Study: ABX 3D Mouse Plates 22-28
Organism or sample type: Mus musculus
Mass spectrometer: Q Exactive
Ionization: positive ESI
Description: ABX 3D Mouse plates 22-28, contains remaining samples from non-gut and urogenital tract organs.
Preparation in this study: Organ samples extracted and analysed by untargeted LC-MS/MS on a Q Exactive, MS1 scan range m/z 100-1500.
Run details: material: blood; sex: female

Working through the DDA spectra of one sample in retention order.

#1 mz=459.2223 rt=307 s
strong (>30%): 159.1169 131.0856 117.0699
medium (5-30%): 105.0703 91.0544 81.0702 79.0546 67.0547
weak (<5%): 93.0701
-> Fragment formulas: 159.1169 C12H15+, 131.0856 C10H11+, 117.0699 C9H9+, 105.0703 C8H9+. Best ion formula, uncertain: C22H35O10+.

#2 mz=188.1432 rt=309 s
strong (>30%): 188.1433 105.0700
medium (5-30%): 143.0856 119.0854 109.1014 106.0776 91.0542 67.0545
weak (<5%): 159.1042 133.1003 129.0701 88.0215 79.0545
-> Fragments: 143.0856 C11H11+, 119.0854 C9H11+, 109.1014 C8H13+, 105.0700 C8H9+, 91.0542 C7H7+, 67.0545 C5H7+. Composition C13H18N+; not identified further. Class: Benzene and substituted derivatives.

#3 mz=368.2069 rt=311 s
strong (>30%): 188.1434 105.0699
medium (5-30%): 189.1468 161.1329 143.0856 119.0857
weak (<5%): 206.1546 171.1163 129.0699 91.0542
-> Best ion formula, uncertain: C19H30NO6+.

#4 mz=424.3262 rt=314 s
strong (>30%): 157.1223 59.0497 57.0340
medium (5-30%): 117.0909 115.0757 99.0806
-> Fragments: 157.1223 C9H17O2+, 99.0806 C6H11O+, 59.0497 C3H7O+, 57.0340 C3H5O+. Ion C21H46NO7+, likely [M+NH4]+ of C21H42O7; structure open.
Chance of each structure for C21H42O7 [M+NH4]+: C=CCOCC(C)OCC(C)OCC(C)OCC(C)OCC(C)OCC(C)O 0.48 | C=CCOC(C)COC(C)COC(C)COC(C)COC(C)COC(C)CO (in silico) 0.04 | other 0.48

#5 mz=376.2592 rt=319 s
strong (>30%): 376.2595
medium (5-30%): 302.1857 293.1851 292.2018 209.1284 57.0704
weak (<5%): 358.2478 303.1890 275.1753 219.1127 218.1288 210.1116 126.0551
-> Composition C21H34N3O3+; not identified further.

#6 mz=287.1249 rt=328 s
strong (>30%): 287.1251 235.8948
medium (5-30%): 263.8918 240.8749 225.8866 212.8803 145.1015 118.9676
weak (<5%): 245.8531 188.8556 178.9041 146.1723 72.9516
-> No confident match or formula.

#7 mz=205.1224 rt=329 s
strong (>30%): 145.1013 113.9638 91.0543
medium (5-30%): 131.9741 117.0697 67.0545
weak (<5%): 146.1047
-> Main product ions: 145.1013 C11H13+, 91.0543 C7H7+. Composition C13H17O2+; not identified further.
Chance of each structure for C13H16O2 [M+H]+: [(Z)-5-phenylpent-4-enyl] acetate, CC(=O)OCCCC=Cc1ccccc1 0.30 | other 0.70

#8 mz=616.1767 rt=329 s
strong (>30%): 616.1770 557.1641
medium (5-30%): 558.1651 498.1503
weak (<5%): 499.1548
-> No confident match or formula.

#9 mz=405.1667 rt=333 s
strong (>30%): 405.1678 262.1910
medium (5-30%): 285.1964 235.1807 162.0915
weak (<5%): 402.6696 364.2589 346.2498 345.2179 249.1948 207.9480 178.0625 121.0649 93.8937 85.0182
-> No confident match or formula.

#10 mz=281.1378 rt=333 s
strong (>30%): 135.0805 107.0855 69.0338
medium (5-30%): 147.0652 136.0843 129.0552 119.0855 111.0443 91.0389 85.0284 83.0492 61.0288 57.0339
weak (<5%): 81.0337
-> Main product ions: 135.0805 C9H11O+, 107.0855 C8H11+, 85.0284 C4H5O2+, 69.0338 C4H5O+, 61.0288 C2H5O2+, 57.0339 C3H5O+. Composition C15H21O5+; not identified further.
Chance of each structure for C15H22O6 [M+H-H2O]+: Cc1ccc(C2OC(CO)C(O)C(C(O)CO)O2)cc1C 0.27 | Cc1ccc(C2OCC(O)C(C(O)C(O)CO)O2)cc1C 0.09 | Cc1ccc(C2OCC(O)C(C(O)C(O)CO)O2)c(C)c1 0.07 | other 0.57

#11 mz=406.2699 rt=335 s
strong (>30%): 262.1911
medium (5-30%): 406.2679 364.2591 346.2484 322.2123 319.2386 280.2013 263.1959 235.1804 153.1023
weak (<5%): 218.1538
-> Assigned ions: 280.2013 C15H26N3O2+, 262.1911 C15H24N3O+, 235.1804 C14H23N2O+. Composition C22H36N3O4+; not identified further.

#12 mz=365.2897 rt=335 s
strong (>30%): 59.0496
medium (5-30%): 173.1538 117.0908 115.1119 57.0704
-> Ion C19H41O6+, likely [M+H]+ of C19H40O6; structure open.
Chance of each structure for C19H40O6 [M+H]+: 5,8,11,14-tetramethyl-4,7,10,13,16-pentaoxaicosan-2-ol, CCCCOCC(C)OCC(C)OCC(C)OCC(C)OCC(C)O 0.08 | CCCCOC(C)COC(C)COC(C)COC(C)COC(C)CO 0.06 | other 0.86

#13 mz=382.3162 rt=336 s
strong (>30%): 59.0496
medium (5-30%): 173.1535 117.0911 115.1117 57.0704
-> Ion C19H44NO6+, likely [M+NH4]+ of C19H40O6; structure open.
Chance of each structure for C19H40O6 [M+NH4]+: 5,8,11,14-tetramethyl-4,7,10,13,16-pentaoxaicosan-2-ol, CCCCOCC(C)OCC(C)OCC(C)OCC(C)OCC(C)O 0.21 | CCCCOC(C)COC(C)COC(C)COC(C)COC(C)CO 0.10 | CC(C)COC(C)COC(C)COC(C)COC(C)COC(C)CO 0.06 | other 0.63

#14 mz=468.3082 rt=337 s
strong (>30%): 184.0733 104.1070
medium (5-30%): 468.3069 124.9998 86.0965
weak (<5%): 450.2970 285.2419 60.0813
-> Assigned ions: 184.0733 C5H15NO4P+, 104.1070 C5H14NO+, 86.0965 C5H12N+. LPC 14:0, C22H46NO7P, [M+H]+; lysophosphatidylcholine by its class-specific fragments.

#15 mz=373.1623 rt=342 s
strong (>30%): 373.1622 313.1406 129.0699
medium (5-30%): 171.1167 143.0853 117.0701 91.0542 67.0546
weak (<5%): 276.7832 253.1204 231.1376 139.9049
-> Fragment formulas: 313.1406 C17H22NaO4+, 171.1167 C13H15+, 129.0699 C10H9+, 117.0701 C9H9+, 91.0542 C7H7+, 67.0546 C5H7+. Ion C19H26NaO6+, likely [M+Na]+ of C19H26O6; structure open.

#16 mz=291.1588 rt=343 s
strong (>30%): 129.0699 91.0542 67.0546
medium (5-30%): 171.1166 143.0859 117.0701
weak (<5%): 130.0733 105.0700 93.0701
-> Ion C17H23O4+, likely [M+H]+ of C17H22O4; structure open.
Chance of each structure for C17H22O4 [M+H]+: [(Z)-5-acetyloxy-7-phenylhept-2-enyl] acetate, CC(=O)OCC=CCC(CCc1ccccc1)OC(C)=O 0.10 | other 0.90

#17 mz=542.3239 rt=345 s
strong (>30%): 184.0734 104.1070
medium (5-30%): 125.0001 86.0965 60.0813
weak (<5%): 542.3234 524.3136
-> Lipid: LPC 20:5 (C28H48NO7P, [M+H]+).

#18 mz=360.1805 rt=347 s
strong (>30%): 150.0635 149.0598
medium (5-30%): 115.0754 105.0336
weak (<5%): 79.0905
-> Ion C20H26NO5+, likely [M+NH4]+ of C20H22O5; structure open.

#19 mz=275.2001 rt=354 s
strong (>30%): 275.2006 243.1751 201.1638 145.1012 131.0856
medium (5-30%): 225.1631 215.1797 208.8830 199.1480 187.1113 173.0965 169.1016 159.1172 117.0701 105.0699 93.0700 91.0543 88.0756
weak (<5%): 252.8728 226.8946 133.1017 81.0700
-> Composition C18H27O2+; not identified further.

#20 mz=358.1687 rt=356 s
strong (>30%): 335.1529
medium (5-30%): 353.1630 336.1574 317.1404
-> No annotation.

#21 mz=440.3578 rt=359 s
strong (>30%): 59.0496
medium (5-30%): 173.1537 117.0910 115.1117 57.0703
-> Assigned ions: 173.1537 C10H21O2+, 117.0910 C6H13O2+, 115.1117 C7H15O+, 59.0496 C3H7O+. Ion C22H50NO7+, likely [M+NH4]+ of C22H46O7; structure open.
Chance of each structure for C22H46O7 [M+NH4]+: CCCCOCC(C)OCC(C)OCC(C)OCC(C)OCC(C)OCC(C)O 0.44 | CCCCOC(C)COC(C)COC(C)COC(C)COC(C)COC(C)CO 0.14 | CC(C)COC(C)COC(C)COC(C)COC(C)COC(C)COC(C)CO 0.05 | other 0.37

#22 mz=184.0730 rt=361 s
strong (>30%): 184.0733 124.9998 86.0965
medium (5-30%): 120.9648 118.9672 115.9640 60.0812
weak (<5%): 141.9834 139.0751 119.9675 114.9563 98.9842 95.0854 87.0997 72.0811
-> Composition C5H15NO4P+; not identified further.

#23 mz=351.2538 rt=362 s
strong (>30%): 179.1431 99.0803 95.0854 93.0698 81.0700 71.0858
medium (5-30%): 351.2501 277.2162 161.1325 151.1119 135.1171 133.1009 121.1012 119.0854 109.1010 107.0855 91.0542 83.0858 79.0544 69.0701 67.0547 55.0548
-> Assigned ions: 179.1431 C12H19O+, 93.0698 C7H9+, 81.0700 C6H9+, 71.0858 C5H11+. Composition C21H35O4+; not identified further.

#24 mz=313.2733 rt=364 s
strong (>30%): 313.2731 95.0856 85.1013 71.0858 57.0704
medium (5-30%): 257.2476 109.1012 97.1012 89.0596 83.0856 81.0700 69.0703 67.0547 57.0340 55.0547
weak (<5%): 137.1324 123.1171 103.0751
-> Peaks explained: 95.0856 C7H11+, 71.0858 C5H11+, 57.0704 C4H9+. Composition C19H37O3+; not identified further.

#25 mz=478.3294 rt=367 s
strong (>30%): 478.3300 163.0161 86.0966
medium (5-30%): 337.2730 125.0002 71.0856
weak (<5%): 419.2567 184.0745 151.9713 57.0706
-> Composition C24H49NO6P+; not identified further.
